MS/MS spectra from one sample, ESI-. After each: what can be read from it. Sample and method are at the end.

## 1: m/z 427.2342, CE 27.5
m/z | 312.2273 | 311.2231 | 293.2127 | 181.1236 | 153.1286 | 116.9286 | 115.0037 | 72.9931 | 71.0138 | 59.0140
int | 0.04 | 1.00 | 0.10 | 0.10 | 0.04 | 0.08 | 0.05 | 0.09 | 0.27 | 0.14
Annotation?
C22H35O8-; most likely C22H36O8 as [M-H]-. No structure assigned.
Assigned peaks: m/z 59.0140 C2H3O2-; m/z 71.0138 C3H3O2-; m/z 72.9931 C2HO3-; m/z 115.0037 C4H3O4-; m/z 181.1236 C11H17O2-; m/z 293.2127 C18H29O3- loss of C4H6O5; m/z 311.2231 C18H31O4- loss of C4H4O4

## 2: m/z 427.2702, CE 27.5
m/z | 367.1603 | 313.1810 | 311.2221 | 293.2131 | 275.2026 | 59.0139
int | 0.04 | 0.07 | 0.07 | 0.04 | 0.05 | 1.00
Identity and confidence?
Composition C23H39O7-; not identified further.
Assigned peaks: m/z 59.0139 C2H3O2-; m/z 311.2221 C18H31O4- loss of C5H8O3; m/z 313.1810 C20H25O3- loss of C3H14O4

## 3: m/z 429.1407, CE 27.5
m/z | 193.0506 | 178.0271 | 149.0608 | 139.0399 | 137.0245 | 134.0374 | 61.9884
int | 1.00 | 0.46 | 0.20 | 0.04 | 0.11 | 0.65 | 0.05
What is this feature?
C19H25O11-; most likely C19H26O11 as [M-H]-. No structure assigned.
Structure candidates for C19H26O11 [M-H]-, most likely first: Regaloside F, COc1cc(C=CC(=O)OCC(O)COC2OC(CO)C(O)C(O)C2O)ccc1O (0.04); COc1cc(C=CC(=O)O)ccc1OC(CO)COC1OC(CO)C(O)C(O)C1O (in silico) (0.04); COc1ccc(C=CC(=O)OCC(O)COC2OC(CO)C(O)C(O)C2O)cc1O (in silico) (0.03); something else (0.89)
Assigned peaks: m/z 134.0374 C8H6O2-•; m/z 137.0245 C7H5O3-; m/z 149.0608 C9H9O2-; m/z 178.0271 C9H6O4-•; m/z 193.0506 C10H9O4-

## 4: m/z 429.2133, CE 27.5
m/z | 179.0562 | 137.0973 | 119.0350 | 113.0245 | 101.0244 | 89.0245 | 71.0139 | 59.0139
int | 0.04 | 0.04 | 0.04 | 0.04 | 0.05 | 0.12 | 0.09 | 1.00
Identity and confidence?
C21H33O9-; most likely C21H34O9 as [M-H]-. No structure assigned.
Assigned peaks: m/z 59.0139 C2H3O2-; m/z 71.0139 C3H3O2-; m/z 89.0245 C3H5O3-; m/z 101.0244 C4H5O3-; m/z 113.0245 C5H5O3-; m/z 119.0350 C4H7O4-; m/z 179.0562 C6H11O6-

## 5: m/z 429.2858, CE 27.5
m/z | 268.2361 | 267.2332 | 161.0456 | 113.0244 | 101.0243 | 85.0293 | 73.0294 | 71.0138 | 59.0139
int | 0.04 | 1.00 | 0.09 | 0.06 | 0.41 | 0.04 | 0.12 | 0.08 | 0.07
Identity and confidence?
Composition C23H41O7-; not identified further.
Assigned peaks: m/z 59.0139 C2H3O2-; m/z 71.0138 C3H3O2-; m/z 73.0294 C3H5O2-; m/z 85.0293 C4H5O2-; m/z 101.0243 C4H5O3-; m/z 113.0244 C5H5O3-; m/z 161.0456 C6H9O5-; m/z 267.2332 C17H31O2- loss of C6H10O5

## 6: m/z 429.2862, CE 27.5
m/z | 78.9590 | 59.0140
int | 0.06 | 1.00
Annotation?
No annotation.

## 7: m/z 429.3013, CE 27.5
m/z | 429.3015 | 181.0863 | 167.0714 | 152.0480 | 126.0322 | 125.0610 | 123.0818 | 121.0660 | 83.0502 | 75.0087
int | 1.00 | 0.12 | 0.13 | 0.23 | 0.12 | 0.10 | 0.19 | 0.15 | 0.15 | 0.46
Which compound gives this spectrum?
C27H41O4-; most likely C27H42O4 as [M-H]-. No structure assigned.
Assigned peaks: m/z 75.0087 C2H3O3-; m/z 83.0502 C5H7O-; m/z 121.0660 C8H9O-; m/z 123.0818 C8H11O-; m/z 125.0610 C7H9O2-; m/z 126.0322 C6H6O3-•; m/z 152.0480 C8H8O3-•; m/z 167.0714 C9H11O3-; m/z 181.0863 C10H13O3-; m/z 429.3015 C27H41O4- (precursor)

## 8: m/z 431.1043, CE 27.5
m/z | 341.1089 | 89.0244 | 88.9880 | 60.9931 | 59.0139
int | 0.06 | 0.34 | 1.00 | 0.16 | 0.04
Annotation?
The ion is best explained as C14H23O15-.
Assigned peaks: m/z 59.0139 C2H3O2-; m/z 60.9931 CHO3-; m/z 88.9880 C2HO4-; m/z 89.0244 C3H5O3-; m/z 341.1089 C12H21O11- loss of C2H2O4

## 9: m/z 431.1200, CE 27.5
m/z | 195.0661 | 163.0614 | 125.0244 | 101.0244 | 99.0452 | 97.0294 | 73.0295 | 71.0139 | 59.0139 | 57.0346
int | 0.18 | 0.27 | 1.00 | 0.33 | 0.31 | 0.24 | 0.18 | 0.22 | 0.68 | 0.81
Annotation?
Formula C18H24O12, ion [M-H]-. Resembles Licoagroside B (Cc1occc(=O)c1OC1OC(COC(=O)CC(C)(O)CC(=O)O)C(O)C(O)C1O) but not peak for peak; possibly an isomer. Belongs to Lipids and lipid-like molecules > Saccharolipids.
Assigned peaks: m/z 57.0346 C3H5O-; m/z 59.0139 C2H3O2-; m/z 71.0139 C3H3O2-; m/z 97.0294 C5H5O2-; m/z 99.0452 C5H7O2-; m/z 101.0244 C4H5O3-; m/z 125.0244 C6H5O3-

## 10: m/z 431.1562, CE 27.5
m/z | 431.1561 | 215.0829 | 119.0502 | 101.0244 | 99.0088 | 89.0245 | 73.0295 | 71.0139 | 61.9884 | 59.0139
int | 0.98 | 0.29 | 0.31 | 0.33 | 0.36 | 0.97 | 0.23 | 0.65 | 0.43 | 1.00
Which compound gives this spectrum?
Level 3: C19H28O11 | [M-H]- | osmanthuside H or isomer | OCC1(O)COC(OCC2OC(OCCc3ccc(O)cc3)C(O)C(O)C2O)C1O The isomer Darendoside A (OCC1OC(OCCc2ccc(O)cc2)C(OC2OCC(O)(CO)C2O)C(O)C1O) fits about as well. (Organic oxygen compounds > Organooxygen compounds).
Assigned peaks: m/z 59.0139 C2H3O2-; m/z 71.0139 C3H3O2-; m/z 73.0295 C3H5O2-; m/z 89.0245 C3H5O3-; m/z 99.0088 C4H3O3-; m/z 101.0244 C4H5O3-; m/z 119.0502 C8H7O-; m/z 431.1561 C19H27O11- (precursor)

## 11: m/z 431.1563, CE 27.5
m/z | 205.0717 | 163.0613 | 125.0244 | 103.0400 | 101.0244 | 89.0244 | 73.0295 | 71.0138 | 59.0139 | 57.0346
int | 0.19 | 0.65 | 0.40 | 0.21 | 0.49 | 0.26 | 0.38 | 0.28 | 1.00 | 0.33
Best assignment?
C19H27O11-; most likely C19H28O11 as [M-H]-. No structure assigned.
Assigned peaks: m/z 57.0346 C3H5O-; m/z 59.0139 C2H3O2-; m/z 71.0138 C3H3O2-; m/z 73.0295 C3H5O2-; m/z 89.0244 C3H5O3-; m/z 101.0244 C4H5O3-; m/z 103.0400 C4H7O3-; m/z 125.0244 C6H5O3-; m/z 163.0613 C6H11O5-; m/z 205.0717 C8H13O6-

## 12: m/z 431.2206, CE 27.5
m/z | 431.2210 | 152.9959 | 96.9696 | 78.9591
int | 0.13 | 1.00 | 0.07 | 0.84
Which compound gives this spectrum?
Lipid LPA 18:3 (C21H37O7P, [M-H]-); chains and positions are not fixed.
Assigned peaks: m/z 78.9591 O3P-; m/z 96.9696 H2O4P-; m/z 152.9959 C3H6O5P-; m/z 431.2210 C21H36O7P- (precursor)

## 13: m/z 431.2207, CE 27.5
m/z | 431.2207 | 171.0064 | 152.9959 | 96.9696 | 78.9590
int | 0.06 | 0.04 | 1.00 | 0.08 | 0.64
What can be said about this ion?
Lipid LPA 18:3 (C21H37O7P, [M-H]-); chains and positions are not fixed.
Assigned peaks: m/z 78.9590 O3P-; m/z 96.9696 H2O4P-; m/z 152.9959 C3H6O5P-; m/z 431.2207 C21H36O7P- (precursor)

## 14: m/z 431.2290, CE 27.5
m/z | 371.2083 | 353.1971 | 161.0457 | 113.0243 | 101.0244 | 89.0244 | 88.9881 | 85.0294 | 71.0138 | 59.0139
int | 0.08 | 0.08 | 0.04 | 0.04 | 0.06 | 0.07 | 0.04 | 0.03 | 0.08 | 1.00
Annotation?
Level 3: related to the [M+HCOO]- ion of 3,5,5-Trimethyl-4-[3-(beta-D-glucopyranosyloxy)butyl]-2-cyclohexene-1-one, CC1=CC(=O)CC(C)(C)C1CCC(C)OC1OC(CO)C(O)C(O)C1O, with +CH2 (+14.0157 Da). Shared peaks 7, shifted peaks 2. Ion C21H35O9-, neutral C20H34O7. Most simply one more CH2 (methylated form or homolog), position undetermined.
Assigned peaks: m/z 59.0139 C2H3O2-; m/z 71.0138 C3H3O2-; m/z 85.0294 C4H5O2-; m/z 89.0244 C3H5O3-; m/z 101.0244 C4H5O3-; m/z 113.0243 C5H5O3-; m/z 161.0457 C6H9O5-; m/z 371.2083 C19H31O7- loss of C2H4O2

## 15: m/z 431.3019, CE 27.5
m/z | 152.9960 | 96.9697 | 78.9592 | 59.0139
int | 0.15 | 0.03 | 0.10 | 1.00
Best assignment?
Not annotated.

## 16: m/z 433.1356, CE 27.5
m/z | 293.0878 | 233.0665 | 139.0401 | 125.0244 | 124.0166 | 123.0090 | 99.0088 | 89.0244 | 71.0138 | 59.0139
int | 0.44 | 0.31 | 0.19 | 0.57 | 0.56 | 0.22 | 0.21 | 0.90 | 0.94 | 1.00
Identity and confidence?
C18H25O12-; most likely C18H26O12 as [M-H]-. No structure assigned.
Assigned peaks: m/z 59.0139 C2H3O2-; m/z 71.0138 C3H3O2-; m/z 89.0244 C3H5O3-; m/z 99.0088 C4H3O3-; m/z 124.0166 C6H4O3-•; m/z 125.0244 C6H5O3-; m/z 139.0401 C7H7O3-; m/z 233.0665 C9H13O7-; m/z 293.0878 C11H17O9- loss of C7H8O3

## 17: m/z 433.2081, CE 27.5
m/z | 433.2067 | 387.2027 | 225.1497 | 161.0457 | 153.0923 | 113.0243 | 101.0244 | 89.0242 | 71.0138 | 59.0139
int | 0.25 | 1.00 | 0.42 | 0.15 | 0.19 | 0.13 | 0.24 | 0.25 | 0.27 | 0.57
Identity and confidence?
Composition C20H33O10-; not identified further. Likely class: Fatty Acyls.
Assigned peaks: m/z 59.0139 C2H3O2-; m/z 71.0138 C3H3O2-; m/z 89.0242 C3H5O3-; m/z 101.0244 C4H5O3-; m/z 113.0243 C5H5O3-; m/z 153.0923 C9H13O2-; m/z 161.0457 C6H9O5-; m/z 225.1497 C13H21O3-; m/z 387.2027 C19H31O8- loss of CH2O2; m/z 433.2067 C20H33O10- (precursor)

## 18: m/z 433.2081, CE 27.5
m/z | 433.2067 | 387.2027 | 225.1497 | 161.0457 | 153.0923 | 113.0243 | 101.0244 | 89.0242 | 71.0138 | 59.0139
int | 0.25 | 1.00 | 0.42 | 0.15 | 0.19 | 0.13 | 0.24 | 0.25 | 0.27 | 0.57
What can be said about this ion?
Composition C20H33O10-; not identified further. Likely class: Fatty Acyls.
Assigned peaks: m/z 59.0139 C2H3O2-; m/z 71.0138 C3H3O2-; m/z 89.0242 C3H5O3-; m/z 101.0244 C4H5O3-; m/z 113.0243 C5H5O3-; m/z 153.0923 C9H13O2-; m/z 161.0457 C6H9O5-; m/z 225.1497 C13H21O3-; m/z 387.2027 C19H31O8- loss of CH2O2; m/z 433.2067 C20H33O10- (precursor)

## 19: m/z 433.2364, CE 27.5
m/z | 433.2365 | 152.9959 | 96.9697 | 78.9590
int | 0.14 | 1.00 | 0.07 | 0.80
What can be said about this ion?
C21H38O7P-; most likely C21H39O7P as [M-H]-. No structure assigned. Likely class: Glycerophospholipids.
Assigned peaks: m/z 78.9590 O3P-; m/z 96.9697 H2O4P-; m/z 152.9959 C3H6O5P-; m/z 433.2365 C21H38O7P- (precursor)

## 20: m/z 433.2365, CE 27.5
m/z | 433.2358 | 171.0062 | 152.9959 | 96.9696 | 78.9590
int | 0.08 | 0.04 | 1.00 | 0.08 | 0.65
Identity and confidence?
C21H38O7P-; most likely C21H39O7P as [M-H]-. No structure assigned. Likely class: Glycerophospholipids.
Assigned peaks: m/z 78.9590 O3P-; m/z 96.9696 H2O4P-; m/z 152.9959 C3H6O5P-; m/z 433.2358 C21H38O7P- (precursor)

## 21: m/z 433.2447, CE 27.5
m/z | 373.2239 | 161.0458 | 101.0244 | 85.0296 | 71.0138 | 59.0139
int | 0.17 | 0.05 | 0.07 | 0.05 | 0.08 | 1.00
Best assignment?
Composition C21H37O9-; not identified further.
Assigned peaks: m/z 59.0139 C2H3O2-; m/z 71.0138 C3H3O2-; m/z 85.0296 C4H5O2-; m/z 101.0244 C4H5O3-; m/z 161.0458 C6H9O5-; m/z 373.2239 C19H33O7- loss of C2H4O2

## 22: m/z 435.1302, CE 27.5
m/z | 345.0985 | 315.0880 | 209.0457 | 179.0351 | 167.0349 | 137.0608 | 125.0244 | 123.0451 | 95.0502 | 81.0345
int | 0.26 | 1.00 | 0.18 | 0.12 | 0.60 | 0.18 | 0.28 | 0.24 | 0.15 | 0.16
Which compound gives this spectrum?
Level 2: Nothofagin | C21H24O10 | [M-H]- | O=C(CCc1ccc(O)cc1)c1c(O)cc(O)c(C2OC(CO)C(O)C(O)C2O)c1O. Compound class: Linear 1,3-diarylpropanoids.
Assigned peaks: m/z 81.0345 C5H5O-; m/z 95.0502 C6H7O-; m/z 123.0451 C7H7O2-; m/z 125.0244 C6H5O3-; m/z 137.0608 C8H9O2-; m/z 167.0349 C8H7O4-; m/z 179.0351 C9H7O4-; m/z 209.0457 C10H9O5-; m/z 315.0880 C17H15O6- loss of C4H8O4; m/z 345.0985 C18H17O7- loss of C3H6O3

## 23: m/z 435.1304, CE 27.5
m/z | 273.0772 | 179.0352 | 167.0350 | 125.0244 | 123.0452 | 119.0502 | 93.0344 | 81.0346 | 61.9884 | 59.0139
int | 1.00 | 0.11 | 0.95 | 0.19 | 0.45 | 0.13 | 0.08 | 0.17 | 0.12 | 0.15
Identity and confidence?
[M-H]-, C21H24O10, O=C(CCc1ccc(O)cc1)c1c(O)cc(O)cc1OC1OC(CO)C(O)C(O)C1O, Phloridzin [level 2] Regioisomers cannot be ruled out by MS2. Belongs to Phenylpropanoids and polyketides / Flavonoids.
Assigned peaks: m/z 81.0346 C5H5O-; m/z 93.0344 C6H5O-; m/z 119.0502 C8H7O-; m/z 123.0452 C7H7O2-; m/z 125.0244 C6H5O3-; m/z 167.0350 C8H7O4-; m/z 179.0352 C9H7O4-; m/z 273.0772 C15H13O5- loss of C6H10O5

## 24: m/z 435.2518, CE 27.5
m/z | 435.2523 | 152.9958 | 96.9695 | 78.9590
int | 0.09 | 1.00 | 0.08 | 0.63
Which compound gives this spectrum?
Lipid LPA 18:1 (C21H41O7P, [M-H]-), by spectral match. Compound class: lysophosphatidic acid.
Assigned peaks: m/z 78.9590 O3P-; m/z 96.9695 H2O4P-; m/z 152.9958 C3H6O5P-; m/z 435.2523 C21H40O7P- (precursor)

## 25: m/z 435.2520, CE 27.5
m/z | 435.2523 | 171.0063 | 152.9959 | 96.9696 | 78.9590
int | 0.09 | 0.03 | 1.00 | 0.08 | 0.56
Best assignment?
Lipid LPA 18:1 (C21H41O7P, [M-H]-), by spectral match. Class: lysophosphatidic acid.
Assigned peaks: m/z 78.9590 O3P-; m/z 96.9696 H2O4P-; m/z 152.9959 C3H6O5P-; m/z 171.0063 C3H8O6P-; m/z 435.2523 C21H40O7P- (precursor)

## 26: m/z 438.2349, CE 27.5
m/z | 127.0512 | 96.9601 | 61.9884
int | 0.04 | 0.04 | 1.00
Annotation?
Not annotated.

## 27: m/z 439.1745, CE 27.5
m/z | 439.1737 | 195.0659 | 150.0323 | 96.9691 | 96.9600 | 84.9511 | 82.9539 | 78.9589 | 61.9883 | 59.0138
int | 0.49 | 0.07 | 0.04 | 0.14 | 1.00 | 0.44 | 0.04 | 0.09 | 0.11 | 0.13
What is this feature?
Unknown.

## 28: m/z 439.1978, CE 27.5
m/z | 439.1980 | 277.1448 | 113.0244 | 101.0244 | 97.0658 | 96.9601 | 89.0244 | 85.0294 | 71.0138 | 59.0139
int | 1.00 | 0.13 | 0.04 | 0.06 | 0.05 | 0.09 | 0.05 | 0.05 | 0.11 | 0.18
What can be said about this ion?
Ion formula probably C22H31O9-.
Assigned peaks: m/z 59.0139 C2H3O2-; m/z 71.0138 C3H3O2-; m/z 85.0294 C4H5O2-; m/z 89.0244 C3H5O3-; m/z 97.0658 C6H9O-; m/z 101.0244 C4H5O3-; m/z 113.0244 C5H5O3-; m/z 277.1448 C16H21O4- loss of C6H10O5; m/z 439.1980 C22H31O9- (precursor)

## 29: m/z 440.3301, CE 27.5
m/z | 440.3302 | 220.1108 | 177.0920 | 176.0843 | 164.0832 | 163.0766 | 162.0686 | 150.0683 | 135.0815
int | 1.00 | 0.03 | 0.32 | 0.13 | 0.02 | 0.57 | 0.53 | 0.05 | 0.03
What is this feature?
No annotation.

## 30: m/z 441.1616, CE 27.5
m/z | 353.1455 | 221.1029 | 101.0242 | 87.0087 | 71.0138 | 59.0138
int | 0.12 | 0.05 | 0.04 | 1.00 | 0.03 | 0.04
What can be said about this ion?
Ion formula probably C17H29O13-.
Assigned peaks: m/z 87.0087 C3H3O3-; m/z 101.0242 C4H5O3-; m/z 221.1029 C9H17O6-; m/z 353.1455 C14H25O10- loss of C3H4O3

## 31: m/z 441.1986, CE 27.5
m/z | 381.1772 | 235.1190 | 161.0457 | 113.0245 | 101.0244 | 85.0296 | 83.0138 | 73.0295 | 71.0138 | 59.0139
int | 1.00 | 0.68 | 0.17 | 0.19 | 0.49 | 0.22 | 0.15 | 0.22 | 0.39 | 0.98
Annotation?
C18H33O12-; most likely C16H30O10 as [M+CH3COO]-. No structure assigned.
Structure candidates for C16H30O10 [M+CH3COO]-, most likely first: CC(C)COC1OC(COC2OC(C)C(O)C(O)C2O)C(O)C(O)C1O (in silico) (0.09); CC1OC(OCC2OC(OC(C)(C)C)C(O)C(O)C2O)C(O)C(O)C1O (0.03); CCC(C)OC1OC(COC2OC(C)C(O)C(O)C2O)C(O)C(O)C1O (in silico) (0.03); something else (0.85)
Assigned peaks: m/z 59.0139 C2H3O2-; m/z 71.0138 C3H3O2-; m/z 73.0295 C3H5O2-; m/z 83.0138 C4H3O2-; m/z 85.0296 C4H5O2-; m/z 101.0244 C4H5O3-; m/z 113.0245 C5H5O3-; m/z 161.0457 C6H9O5-; m/z 235.1190 C10H19O6-; m/z 381.1772 C16H29O10- loss of C2H4O2

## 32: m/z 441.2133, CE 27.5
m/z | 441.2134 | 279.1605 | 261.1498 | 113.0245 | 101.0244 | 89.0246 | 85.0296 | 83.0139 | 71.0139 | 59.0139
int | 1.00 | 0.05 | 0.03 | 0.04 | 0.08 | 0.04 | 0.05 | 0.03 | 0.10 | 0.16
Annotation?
C22H33O9-; most likely C22H34O9 as [M-H]-. No structure assigned.
Assigned peaks: m/z 59.0139 C2H3O2-; m/z 71.0139 C3H3O2-; m/z 83.0139 C4H3O2-; m/z 85.0296 C4H5O2-; m/z 89.0246 C3H5O3-; m/z 101.0244 C4H5O3-; m/z 113.0245 C5H5O3-; m/z 261.1498 C16H21O3- loss of C6H12O6; m/z 279.1605 C16H23O4- loss of C6H10O5; m/z 441.2134 C22H33O9- (precursor)

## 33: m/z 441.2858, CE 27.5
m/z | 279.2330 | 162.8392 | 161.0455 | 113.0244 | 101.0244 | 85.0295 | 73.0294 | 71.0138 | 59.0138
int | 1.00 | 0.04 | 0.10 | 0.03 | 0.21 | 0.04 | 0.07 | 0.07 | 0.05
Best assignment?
Composition C24H41O7-; not identified further.
Assigned peaks: m/z 59.0138 C2H3O2-; m/z 71.0138 C3H3O2-; m/z 73.0294 C3H5O2-; m/z 85.0295 C4H5O2-; m/z 101.0244 C4H5O3-; m/z 161.0455 C6H9O5-; m/z 279.2330 C18H31O2- loss of C6H10O5

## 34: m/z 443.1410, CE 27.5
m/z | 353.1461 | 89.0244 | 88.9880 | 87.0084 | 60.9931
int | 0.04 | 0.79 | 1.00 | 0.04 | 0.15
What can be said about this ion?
Composition C16H27O14-; not identified further.
Assigned peaks: m/z 60.9931 CHO3-; m/z 88.9880 C2HO4-; m/z 89.0244 C3H5O3-; m/z 353.1461 C14H25O10- loss of C2H2O4

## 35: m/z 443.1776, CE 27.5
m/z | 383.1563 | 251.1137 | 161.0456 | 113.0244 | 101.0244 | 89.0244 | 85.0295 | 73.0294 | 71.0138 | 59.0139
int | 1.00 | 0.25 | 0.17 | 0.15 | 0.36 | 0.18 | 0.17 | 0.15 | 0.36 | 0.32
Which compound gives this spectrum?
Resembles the [M+CH3COO]- spectrum of Trehalose (OCC1OC(OC2OC(CO)C(O)C(O)C2O)C(O)C(O)C1O, m/z 401.1301); the precursor differs by +C3H6. (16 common, 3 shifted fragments) Likely C15H28O11, observed as [M+CH3COO]-. The scaffold is a hypothesis.
Assigned peaks: m/z 59.0139 C2H3O2-; m/z 71.0138 C3H3O2-; m/z 73.0294 C3H5O2-; m/z 85.0295 C4H5O2-; m/z 89.0244 C3H5O3-; m/z 101.0244 C4H5O3-; m/z 113.0244 C5H5O3-; m/z 161.0456 C6H9O5-; m/z 383.1563 C15H27O11- loss of C2H4O2

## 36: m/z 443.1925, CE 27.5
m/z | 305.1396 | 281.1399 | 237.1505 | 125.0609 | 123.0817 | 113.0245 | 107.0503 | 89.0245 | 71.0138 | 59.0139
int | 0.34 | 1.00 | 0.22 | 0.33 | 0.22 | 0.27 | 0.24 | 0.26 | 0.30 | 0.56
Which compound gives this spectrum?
Composition C21H31O10-; not identified further. Likely class: Prenol lipids.
Assigned peaks: m/z 59.0139 C2H3O2-; m/z 71.0138 C3H3O2-; m/z 89.0245 C3H5O3-; m/z 107.0503 C7H7O-; m/z 113.0245 C5H5O3-; m/z 123.0817 C8H11O-; m/z 125.0609 C7H9O2-; m/z 281.1399 C15H21O5- loss of C6H10O5; m/z 305.1396 C17H21O5- loss of C4H10O5

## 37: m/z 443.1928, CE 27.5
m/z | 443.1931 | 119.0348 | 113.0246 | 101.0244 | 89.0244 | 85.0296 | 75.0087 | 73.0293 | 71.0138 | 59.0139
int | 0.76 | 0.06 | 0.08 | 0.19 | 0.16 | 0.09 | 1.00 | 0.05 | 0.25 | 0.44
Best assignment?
C21H31O10-; most likely C21H32O10 as [M-H]-. No structure assigned. Likely class: Prenol lipids.
Structure candidates for C21H32O10 [M-H]-, most likely first: dihydrophaseic acid 4-O-glucoside, CC(C=CC1(O)C2(C)COC1(C)CC(OC1OC(CO)C(O)C(O)C1O)C2)=CC(=O)O (0.15); something else (0.85)
Assigned peaks: m/z 59.0139 C2H3O2-; m/z 71.0138 C3H3O2-; m/z 73.0293 C3H5O2-; m/z 75.0087 C2H3O3-; m/z 85.0296 C4H5O2-; m/z 89.0244 C3H5O3-; m/z 101.0244 C4H5O3-; m/z 113.0246 C5H5O3-; m/z 119.0348 C4H7O4-; m/z 443.1931 C21H31O10- (precursor)

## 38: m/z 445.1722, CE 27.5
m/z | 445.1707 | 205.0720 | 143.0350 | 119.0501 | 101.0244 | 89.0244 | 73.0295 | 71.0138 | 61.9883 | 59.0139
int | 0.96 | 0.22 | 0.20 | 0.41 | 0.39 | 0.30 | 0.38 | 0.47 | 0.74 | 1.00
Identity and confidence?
Composition C20H29O11-; not identified further.
Assigned peaks: m/z 59.0139 C2H3O2-; m/z 71.0138 C3H3O2-; m/z 73.0295 C3H5O2-; m/z 89.0244 C3H5O3-; m/z 101.0244 C4H5O3-; m/z 119.0501 C8H7O-; m/z 143.0350 C6H7O4-; m/z 205.0720 C8H13O6-; m/z 445.1707 C20H29O11- (precursor)

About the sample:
Study organism: Manihot esculenta
Instrument: Q Exactive
Title: Reference metabolome of Manihot esculenta, several tissues, redundant spectra removed
